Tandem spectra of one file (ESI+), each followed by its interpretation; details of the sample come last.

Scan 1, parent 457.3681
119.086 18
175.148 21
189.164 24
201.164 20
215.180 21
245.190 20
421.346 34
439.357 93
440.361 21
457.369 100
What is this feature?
The ion is C30H49O3+. Estimated probability 1.00. Observed at 8.5 min.
Peaks:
457.369: C30H49O3+ (precursor)
439.357: C30H47O2+
421.346: C30H45O+
245.190: C17H25O+
215.180: C16H23+
201.164: C15H21+
189.164: C14H21+
175.148: C13H19+
119.086: C9H11+

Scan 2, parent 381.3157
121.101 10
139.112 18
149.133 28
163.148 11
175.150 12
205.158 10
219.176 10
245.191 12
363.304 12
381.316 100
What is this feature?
Tentative composition C27H41O+. Estimated probability 0.81. Observed at 8.5 min.
Peaks:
381.316: C27H41O+ (precursor)
363.304: C27H39+
245.191: C17H25O+
219.176: C15H23O+
205.158: C14H21O+
175.150: C13H19+
163.148: C12H19+
149.133: C11H17+
139.112: C9H15O+
121.101: C9H13+

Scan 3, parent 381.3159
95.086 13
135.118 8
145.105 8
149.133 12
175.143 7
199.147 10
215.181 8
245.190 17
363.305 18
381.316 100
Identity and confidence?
Tentative composition C27H41O+. Estimated probability 0.90. Observed at 8.5 min.
Peaks:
381.316: C27H41O+ (precursor)
363.305: C27H39+
245.190: C17H25O+
215.181: C16H23+
199.147: C15H19+
149.133: C11H17+
135.118: C10H15+
95.086: C7H11+

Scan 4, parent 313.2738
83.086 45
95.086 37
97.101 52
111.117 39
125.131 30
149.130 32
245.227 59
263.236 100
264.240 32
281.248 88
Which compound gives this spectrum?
The ion is C19H37O3+. Estimated probability 1.00. Observed at 8.8 min.
Peaks:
281.248: C18H33O2+
263.236: C18H31O+
245.227: C18H29+
111.117: C8H15+
97.101: C7H13+
95.086: C7H11+
83.086: C6H11+

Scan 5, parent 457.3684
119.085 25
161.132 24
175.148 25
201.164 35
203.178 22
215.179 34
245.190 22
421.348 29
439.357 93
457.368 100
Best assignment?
The ion is C30H49O3+. Estimated probability 1.00. Observed at 8.5 min.
Peaks:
457.368: C30H49O3+ (precursor)
439.357: C30H47O2+
421.348: C30H45O+
245.190: C17H25O+
215.179: C16H23+
201.164: C15H21+
175.148: C13H19+
161.132: C12H17+
119.085: C9H11+

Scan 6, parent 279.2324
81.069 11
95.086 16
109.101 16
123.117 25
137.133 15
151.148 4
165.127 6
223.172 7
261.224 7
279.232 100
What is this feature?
The ion is C18H31O2+. Estimated probability 1.00. Observed at 8.9 min.
Peaks:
279.232: C18H31O2+ (precursor)
165.127: C11H17O+
151.148: C11H19+
137.133: C10H17+
123.117: C9H15+
109.101: C8H13+
95.086: C7H11+
81.069: C6H9+

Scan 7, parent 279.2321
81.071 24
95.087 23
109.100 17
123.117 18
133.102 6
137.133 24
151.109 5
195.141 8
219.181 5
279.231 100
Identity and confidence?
The ion is C18H31O2+. Estimated probability 1.00. Observed at 8.9 min.
Peaks:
279.231: C18H31O2+ (precursor)
137.133: C10H17+
133.102: C10H13+
123.117: C9H15+
109.100: C8H13+
95.087: C7H11+
81.071: C6H9+

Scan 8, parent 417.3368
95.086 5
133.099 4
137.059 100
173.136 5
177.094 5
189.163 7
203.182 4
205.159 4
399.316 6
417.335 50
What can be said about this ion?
The ion is C27H45O3+. Estimated probability 0.97. Observed at 8.6 min.
Peaks:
417.335: C27H45O3+ (precursor)
205.159: C14H21O+
189.163: C14H21+
137.059: C8H9O2+
95.086: C7H11+

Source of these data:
Sample origin: Mus musculus
Mass spectrometer: maXis
Preparation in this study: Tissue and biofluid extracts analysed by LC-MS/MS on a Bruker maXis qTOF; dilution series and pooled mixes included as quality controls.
Sample metadata: treatment: poly I:C, Streptococcus; material: cecum
Dataset: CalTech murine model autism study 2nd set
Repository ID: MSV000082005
